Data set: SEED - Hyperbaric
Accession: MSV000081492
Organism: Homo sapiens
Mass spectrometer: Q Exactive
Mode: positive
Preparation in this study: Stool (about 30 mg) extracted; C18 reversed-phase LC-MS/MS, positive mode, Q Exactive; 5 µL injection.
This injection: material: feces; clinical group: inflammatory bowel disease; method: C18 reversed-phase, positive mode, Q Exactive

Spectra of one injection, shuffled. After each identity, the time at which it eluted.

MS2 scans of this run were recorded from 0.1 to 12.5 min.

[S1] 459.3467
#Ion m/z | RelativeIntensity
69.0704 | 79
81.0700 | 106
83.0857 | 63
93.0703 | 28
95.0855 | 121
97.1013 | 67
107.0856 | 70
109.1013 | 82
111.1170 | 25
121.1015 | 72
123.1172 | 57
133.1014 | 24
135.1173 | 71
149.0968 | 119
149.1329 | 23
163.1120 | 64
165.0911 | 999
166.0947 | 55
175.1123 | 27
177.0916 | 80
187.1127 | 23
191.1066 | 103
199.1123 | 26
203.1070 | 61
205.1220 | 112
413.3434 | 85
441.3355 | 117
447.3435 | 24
Composition C29H47O4+; not identified further. Observed at 7.7 min.
Peak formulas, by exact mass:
  69.0704: C5H9+
  81.0700: C6H9+
  83.0857: C6H11+
  95.0855: C7H11+
  97.1013: C7H13+
  107.0856: C8H11+
  109.1013: C8H13+
  121.1015: C9H13+
  123.1172: C9H15+
  135.1173: C10H15+
  149.0968: C10H13O+
  163.1120: C11H15O+
  165.0911: C10H13O2+
  177.0916: C11H13O2+
  191.1066: C12H15O2+
  203.1070: C13H15O2+
  205.1220: C13H17O2+
  441.3355: C29H45O3+ loss of H2O

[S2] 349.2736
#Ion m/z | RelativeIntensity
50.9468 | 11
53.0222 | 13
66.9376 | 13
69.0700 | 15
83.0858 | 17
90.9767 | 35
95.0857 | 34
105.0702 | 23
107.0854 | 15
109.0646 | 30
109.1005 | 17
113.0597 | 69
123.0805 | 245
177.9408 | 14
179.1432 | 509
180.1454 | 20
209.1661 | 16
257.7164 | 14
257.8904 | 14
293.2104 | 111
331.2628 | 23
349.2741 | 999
Composition C22H37O3+; not identified further. Observed at 7.8 min.
Peak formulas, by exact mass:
  95.0857: C7H11+
  105.0702: C8H9+
  109.0646: C7H9O+
  113.0597: C6H9O2+
  123.0805: C8H11O+
  179.1432: C12H19O+
  293.2104: C18H29O3+ loss of C4H8
  331.2628: C22H35O2+ loss of H2O
  349.2741: C22H37O3+ (precursor)

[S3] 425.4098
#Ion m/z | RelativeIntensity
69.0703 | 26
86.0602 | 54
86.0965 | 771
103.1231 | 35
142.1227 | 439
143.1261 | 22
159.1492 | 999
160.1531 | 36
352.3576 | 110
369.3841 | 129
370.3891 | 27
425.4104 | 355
C26H53N2O2+; most likely C26H52N2O2 as [M+H]+. No structure assigned. Class: Carboxylic acids and derivatives. Observed at 8.2 min.
Peak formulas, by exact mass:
  86.0602: C4H8NO+
  86.0965: C5H12N+
  142.1227: C8H16NO+
  159.1492: C8H19N2O+
  352.3576: C23H46NO+ loss of C3H7NO
  369.3841: C23H49N2O+ loss of C3H4O
  425.4104: C26H53N2O2+ (precursor)
Chance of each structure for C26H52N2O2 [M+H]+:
  CCCCCCCCCCCCCCCCCC(=O)NCCCCCNC(=O)CC (in silico) 12%
  something else 88%

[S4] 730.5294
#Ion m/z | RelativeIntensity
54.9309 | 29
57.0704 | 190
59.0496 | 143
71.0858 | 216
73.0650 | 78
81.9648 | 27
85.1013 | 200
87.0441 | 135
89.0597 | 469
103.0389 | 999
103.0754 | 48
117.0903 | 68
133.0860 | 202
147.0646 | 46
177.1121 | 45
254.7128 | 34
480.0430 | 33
C36H76NO13+; most likely C36H72O13 as [M+NH4]+. No structure assigned. Observed at 7.5 min.
Peak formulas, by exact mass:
  57.0704: C4H9+
  59.0496: C3H7O+
  71.0858: C5H11+
  73.0650: C4H9O+
  85.1013: C6H13+
  87.0441: C4H7O2+
  89.0597: C4H9O2+
  103.0389: C4H7O3+
  103.0754: C5H11O2+
  117.0903: C6H13O2+
  133.0860: C6H13O3+
  147.0646: C6H11O4+
  177.1121: C8H17O4+
Chance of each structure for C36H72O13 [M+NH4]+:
  CCCCCCCCCCCCCCOCCOCCOCCOCCOCCOCCOCCOCCOCCOCCOCC(=O)O 30%
  CCCCCCCCCCOCCOCCOCCOCCOCCOCCOCCOCCOCCOCCOCC(=O)OC(C)(C)C 14%
  something else 56%

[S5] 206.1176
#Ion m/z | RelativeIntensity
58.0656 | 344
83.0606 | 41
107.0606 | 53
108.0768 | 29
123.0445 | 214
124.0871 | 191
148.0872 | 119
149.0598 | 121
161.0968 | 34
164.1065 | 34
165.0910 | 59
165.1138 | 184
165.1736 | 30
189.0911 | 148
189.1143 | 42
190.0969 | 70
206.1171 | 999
Composition C12H16NO2+; not identified further. Observed at 11.8 min.
Peak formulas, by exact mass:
  58.0656: C3H8N+
  123.0445: C7H7O2+ loss of C5H9N
  149.0598: C9H9O2+ loss of C3H7N
  161.0968: C11H13O+ loss of CH3NO
  164.1065: C10H14NO+ loss of C2H2O
  165.0910: C10H13O2+ loss of C2H3N
  189.0911: C12H13O2+ loss of NH3
  189.1143: C12H15NO+•
  206.1171: C12H16NO2+ (precursor)

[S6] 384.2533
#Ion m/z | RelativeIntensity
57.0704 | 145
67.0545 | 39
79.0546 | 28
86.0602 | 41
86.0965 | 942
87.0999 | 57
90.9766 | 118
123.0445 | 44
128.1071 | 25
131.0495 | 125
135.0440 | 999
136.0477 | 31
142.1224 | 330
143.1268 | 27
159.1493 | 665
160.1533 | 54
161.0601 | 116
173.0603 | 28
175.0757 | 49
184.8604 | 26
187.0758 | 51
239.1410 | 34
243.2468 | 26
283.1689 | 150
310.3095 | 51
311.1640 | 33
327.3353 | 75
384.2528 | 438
[M+H]+ of C24H33NO3: guineensine, CC(C)CNC(=O)C=CC=CCCCCCCC=Cc1ccc2c(c1)OCO2, or an isomer much like it. Observed at 7.2 min.
Peak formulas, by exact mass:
  57.0704: C4H9+
  86.0602: C4H8NO+
  86.0965: C5H12N+
  123.0445: C7H7O2+
  131.0495: C9H7O+
  135.0440: C8H7O2+
  142.1224: C8H16NO+
  161.0601: C10H9O2+
  175.0757: C11H11O2+
  187.0758: C12H11O2+
  283.1689: C19H23O2+
  384.2528: C24H34NO3+ (precursor)
Chance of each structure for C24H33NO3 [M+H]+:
  guineensine, CC(C)CNC(=O)C=CC=CCCCCCCC=Cc1ccc2c(c1)OCO2 44%
  CCC(C)NC(=O)C=CC=CCCCCCCC=Cc1ccc2c(c1)OCO2 8%
  something else 48%

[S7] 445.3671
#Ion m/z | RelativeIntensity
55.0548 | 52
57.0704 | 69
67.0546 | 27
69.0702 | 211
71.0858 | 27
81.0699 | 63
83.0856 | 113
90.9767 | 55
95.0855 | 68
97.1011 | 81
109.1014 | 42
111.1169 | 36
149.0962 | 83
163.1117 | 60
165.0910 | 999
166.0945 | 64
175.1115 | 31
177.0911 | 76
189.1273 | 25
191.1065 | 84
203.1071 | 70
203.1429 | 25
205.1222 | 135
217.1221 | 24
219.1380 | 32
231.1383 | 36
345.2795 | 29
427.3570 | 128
Composition C29H49O3+; not identified further. Observed at 7.9 min.
Peak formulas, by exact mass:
  55.0548: C4H7+
  57.0704: C4H9+
  69.0702: C5H9+
  81.0699: C6H9+
  83.0856: C6H11+
  95.0855: C7H11+
  97.1011: C7H13+
  109.1014: C8H13+
  149.0962: C10H13O+
  163.1117: C11H15O+
  165.0910: C10H13O2+
  177.0911: C11H13O2+
  191.1065: C12H15O2+
  203.1071: C13H15O2+
  205.1222: C13H17O2+
  427.3570: C29H47O2+ loss of H2O

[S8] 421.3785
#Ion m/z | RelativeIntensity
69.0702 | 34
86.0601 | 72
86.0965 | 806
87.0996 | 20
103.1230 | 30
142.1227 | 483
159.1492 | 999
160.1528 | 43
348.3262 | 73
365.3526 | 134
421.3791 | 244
C26H49N2O2+; most likely C26H48N2O2 as [M+H]+. No structure assigned. Observed at 7.3 min.
Peak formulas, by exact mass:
  86.0601: C4H8NO+
  86.0965: C5H12N+
  142.1227: C8H16NO+
  159.1492: C8H19N2O+
  348.3262: C23H42NO+ loss of C3H7NO
  365.3526: C23H45N2O+ loss of C3H4O
  421.3791: C26H49N2O2+ (precursor)

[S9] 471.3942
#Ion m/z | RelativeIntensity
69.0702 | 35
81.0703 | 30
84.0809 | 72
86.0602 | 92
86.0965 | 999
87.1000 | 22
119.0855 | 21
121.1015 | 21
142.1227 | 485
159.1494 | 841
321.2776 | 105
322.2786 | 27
Ion formula probably C30H51N2O2+. Observed at 7.4 min.
Peak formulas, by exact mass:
  84.0809: C5H10N+
  86.0602: C4H8NO+
  86.0965: C5H12N+
  142.1227: C8H16NO+
  159.1494: C8H19N2O+
  321.2776: C21H37O2+

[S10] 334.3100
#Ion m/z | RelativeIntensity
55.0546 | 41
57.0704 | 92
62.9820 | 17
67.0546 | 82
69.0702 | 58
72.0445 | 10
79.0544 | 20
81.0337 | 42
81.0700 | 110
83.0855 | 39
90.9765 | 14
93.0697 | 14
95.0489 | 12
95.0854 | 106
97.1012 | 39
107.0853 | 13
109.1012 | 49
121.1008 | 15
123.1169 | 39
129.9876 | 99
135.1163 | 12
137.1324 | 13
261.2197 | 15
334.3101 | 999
Composition C22H40NO+; not identified further. Class: Fatty Acyls. Observed at 8.2 min.
Peak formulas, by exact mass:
  55.0546: C4H7+
  57.0704: C4H9+
  67.0546: C5H7+
  69.0702: C5H9+
  72.0445: C3H6NO+
  79.0544: C6H7+
  81.0337: C5H5O+
  81.0700: C6H9+
  83.0855: C6H11+
  93.0697: C7H9+
  95.0489: C6H7O+
  95.0854: C7H11+
  97.1012: C7H13+
  107.0853: C8H11+
  109.1012: C8H13+
  121.1008: C9H13+
  123.1169: C9H15+
  135.1163: C10H15+
  137.1324: C10H17+
  334.3101: C22H40NO+ (precursor)

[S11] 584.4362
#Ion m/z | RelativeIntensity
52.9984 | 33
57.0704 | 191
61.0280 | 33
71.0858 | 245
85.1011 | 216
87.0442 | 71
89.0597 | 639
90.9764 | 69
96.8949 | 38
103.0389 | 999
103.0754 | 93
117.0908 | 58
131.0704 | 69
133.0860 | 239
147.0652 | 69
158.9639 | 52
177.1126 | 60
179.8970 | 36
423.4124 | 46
C29H62NO10+; most likely C29H58O10 as [M+NH4]+. No structure assigned. Observed at 7.3 min.
Peak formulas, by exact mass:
  57.0704: C4H9+
  71.0858: C5H11+
  85.1011: C6H13+
  87.0442: C4H7O2+
  89.0597: C4H9O2+
  103.0389: C4H7O3+
  103.0754: C5H11O2+
  117.0908: C6H13O2+
  131.0704: C6H11O3+
  133.0860: C6H13O3+
  147.0652: C6H11O4+
  177.1126: C8H17O4+
Chance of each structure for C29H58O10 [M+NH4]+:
  CCCCCCCCCCCCCOCCOCCOCCOCCOCCOCCOCCOCC(=O)O 50%
  something else 50%

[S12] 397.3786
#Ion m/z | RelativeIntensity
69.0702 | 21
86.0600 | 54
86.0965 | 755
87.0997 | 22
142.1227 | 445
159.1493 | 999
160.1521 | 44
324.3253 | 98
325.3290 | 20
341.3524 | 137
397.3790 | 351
C24H49N2O2+; most likely C24H48N2O2 as [M+H]+. No structure assigned. Observed at 7.6 min.
Peak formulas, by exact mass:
  86.0600: C4H8NO+
  86.0965: C5H12N+
  142.1227: C8H16NO+
  159.1493: C8H19N2O+
  324.3253: C21H42NO+ loss of C3H7NO
  341.3524: C21H45N2O+ loss of C3H4O
  397.3790: C24H49N2O2+ (precursor)
Chance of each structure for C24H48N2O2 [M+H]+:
  CCCCCCCCCCCCCCCC(=O)NCCCCCNC(=O)CC (in silico) 13%
  something else 87%

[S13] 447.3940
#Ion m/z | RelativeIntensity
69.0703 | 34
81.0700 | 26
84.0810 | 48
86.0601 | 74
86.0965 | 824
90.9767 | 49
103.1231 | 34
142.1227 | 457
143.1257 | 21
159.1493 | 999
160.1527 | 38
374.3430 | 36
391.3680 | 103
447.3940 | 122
Ion formula probably C28H51N2O2+. Observed at 7.5 min.
Peak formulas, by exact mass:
  84.0810: C5H10N+
  86.0601: C4H8NO+
  86.0965: C5H12N+
  142.1227: C8H16NO+
  159.1493: C8H19N2O+
  391.3680: C25H47N2O+ loss of C3H4O
  447.3940: C28H51N2O2+ (precursor)

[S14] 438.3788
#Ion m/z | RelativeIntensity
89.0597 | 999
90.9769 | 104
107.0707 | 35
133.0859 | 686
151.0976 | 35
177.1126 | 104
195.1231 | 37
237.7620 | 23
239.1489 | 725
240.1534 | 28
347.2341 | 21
C23H52NO6+; most likely C23H48O6 as [M+NH4]+. No structure assigned. Observed at 7.2 min.
Peak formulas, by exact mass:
  239.1489: C10H23O6+
Chance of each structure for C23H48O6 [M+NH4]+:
  2-[2-[2-[2-(2-tridecoxyethoxy)ethoxy]ethoxy]ethoxy]ethanol, CCCCCCCCCCCCCOCCOCCOCCOCCOCCO 13%
  CCCCCCCCCCCC(C)OCCOCCOCCOCCOCCO (in silico) 8%
  CCCCCCCC(CCCCC)OCCOCCOCCOCCOCCO 3%
  something else 76%

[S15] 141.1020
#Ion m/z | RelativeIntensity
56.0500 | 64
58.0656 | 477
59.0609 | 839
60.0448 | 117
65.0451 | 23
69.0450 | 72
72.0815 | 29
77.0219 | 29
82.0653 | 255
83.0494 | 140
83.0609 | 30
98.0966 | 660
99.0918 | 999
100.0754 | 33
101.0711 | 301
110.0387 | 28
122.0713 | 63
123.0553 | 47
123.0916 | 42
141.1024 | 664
Composition C7H13N2O+; not identified further. Observed at 11.8 min.
Peak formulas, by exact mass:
  56.0500: C3H6N+ loss of C4H7NO
  58.0656: C3H8N+ loss of C4H5NO
  59.0609: C2H7N2+ loss of C5H6O
  60.0448: C2H6NO+ loss of C5H7N
  69.0450: C3H5N2+ loss of C4H8O
  82.0653: C5H8N+ loss of C2H5NO
  83.0494: C5H7O+ loss of C2H6N2
  98.0966: C6H12N+ loss of HNCO
  99.0918: C5H11N2+ loss of C2H2O
  101.0711: C4H9N2O+ loss of C3H4
  123.0916: C7H11N2+ loss of H2O
  141.1024: C7H13N2O+ (precursor)

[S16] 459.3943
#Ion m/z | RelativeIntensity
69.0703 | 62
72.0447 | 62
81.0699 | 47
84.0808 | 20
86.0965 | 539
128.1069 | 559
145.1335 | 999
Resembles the [M+H]+ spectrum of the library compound (CC(=O)NCCCCCNC1CCC2(C)C(CCC3C2CCC2(C)C(C(C)CCC(=O)O)CCC32)C1, m/z 503.4207); the precursor differs by -C2H4O. (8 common, 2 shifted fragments) Likely C29H50N2O2, observed as [M+H]+. The scaffold is a hypothesis. Observed at 7.5 min.
Peak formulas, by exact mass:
  81.0699: C6H9+
  84.0808: C5H10N+
  86.0965: C5H12N+
  128.1069: C7H14NO+
  145.1335: C7H17N2O+

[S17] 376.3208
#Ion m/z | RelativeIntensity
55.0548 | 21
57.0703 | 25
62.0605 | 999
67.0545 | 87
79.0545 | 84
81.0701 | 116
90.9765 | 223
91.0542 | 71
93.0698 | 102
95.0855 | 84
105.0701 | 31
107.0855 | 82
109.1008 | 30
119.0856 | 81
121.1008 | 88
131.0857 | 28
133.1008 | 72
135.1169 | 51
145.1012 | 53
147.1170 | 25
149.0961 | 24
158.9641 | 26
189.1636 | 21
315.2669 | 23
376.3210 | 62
[M+H]+ of NAE 22:4, C24H41NO2 (rule-based lipid annotation). Observed at 7.4 min.
Peak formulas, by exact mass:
  62.0605: C2H8NO+
  67.0545: C5H7+
  79.0545: C6H7+
  81.0701: C6H9+
  91.0542: C7H7+
  93.0698: C7H9+
  95.0855: C7H11+
  107.0855: C8H11+
  119.0856: C9H11+
  121.1008: C9H13+
  133.1008: C10H13+
  135.1169: C10H15+
  145.1012: C11H13+
  376.3210: C24H42NO2+ (precursor)

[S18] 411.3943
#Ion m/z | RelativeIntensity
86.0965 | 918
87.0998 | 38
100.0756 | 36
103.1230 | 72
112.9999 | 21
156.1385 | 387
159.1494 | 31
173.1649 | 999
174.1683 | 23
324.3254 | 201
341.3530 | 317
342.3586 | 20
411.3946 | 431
C25H51N2O2+; most likely C25H50N2O2 as [M+H]+. No structure assigned. Observed at 7.8 min.
Peak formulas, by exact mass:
  86.0965: C5H12N+
  103.1230: C5H15N2+
  156.1385: C9H18NO+
  173.1649: C9H21N2O+
  324.3254: C21H42NO+ loss of C4H9NO
  341.3530: C21H45N2O+ loss of C4H6O
  411.3946: C25H51N2O2+ (precursor)
Chance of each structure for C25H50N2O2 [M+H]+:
  CCCCCCCCCCCCCCCC(=O)NCCCCCNC(=O)CCC (in silico) 20%
  something else 80%

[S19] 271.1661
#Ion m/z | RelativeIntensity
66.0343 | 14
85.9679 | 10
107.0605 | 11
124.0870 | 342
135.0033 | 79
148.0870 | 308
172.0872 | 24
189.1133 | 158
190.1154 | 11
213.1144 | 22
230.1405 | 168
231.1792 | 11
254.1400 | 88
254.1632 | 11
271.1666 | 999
Ion formula probably C14H19N6+. Observed at 11.8 min.
Peak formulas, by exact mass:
  66.0343: C4H4N+
  124.0870: C6H10N3+
  148.0870: C8H10N3+
  172.0872: C10H10N3+ loss of C4H9N3
  189.1133: C10H13N4+ loss of C4H6N2
  213.1144: C12H13N4+ loss of C2H6N2
  230.1405: C12H16N5+ loss of C2H3N
  254.1400: C14H16N5+ loss of NH3
  271.1666: C14H19N6+ (precursor)

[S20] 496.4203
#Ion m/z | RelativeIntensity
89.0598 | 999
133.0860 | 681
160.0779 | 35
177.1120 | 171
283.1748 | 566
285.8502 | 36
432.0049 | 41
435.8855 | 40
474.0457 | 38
C26H58NO7+; most likely C26H54O7 as [M+NH4]+. No structure assigned. Observed at 7.6 min.
Peak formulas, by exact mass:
  283.1748: C12H27O7+
Chance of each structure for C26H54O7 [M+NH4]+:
  3,6,9,12,15,18-Hexaoxadotriacontan-1-ol, CCCCCCCCCCCCCCOCCOCCOCCOCCOCCOCCO 30%
  CCCCCCCCCCCCC(C)OCCOCCOCCOCCOCCOCCO (in silico) 7%
  something else 63%

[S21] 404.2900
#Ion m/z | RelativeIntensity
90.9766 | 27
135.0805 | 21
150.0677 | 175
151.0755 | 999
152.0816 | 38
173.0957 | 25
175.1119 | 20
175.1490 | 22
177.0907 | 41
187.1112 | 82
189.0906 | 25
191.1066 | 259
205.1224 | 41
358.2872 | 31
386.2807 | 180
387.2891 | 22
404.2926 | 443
Formula only (level 4): C23H37N3O3, [M+H]+. Observed at 7.3 min.
Peak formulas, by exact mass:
  150.0677: C9H10O2+•
  151.0755: C9H11O2+
  177.0907: C11H13O2+
  187.1112: C13H15O+
  191.1066: C12H15O2+
  205.1224: C13H17O2+
  386.2807: C23H36N3O2+ loss of H2O
  404.2926: C23H38N3O3+ (precursor)
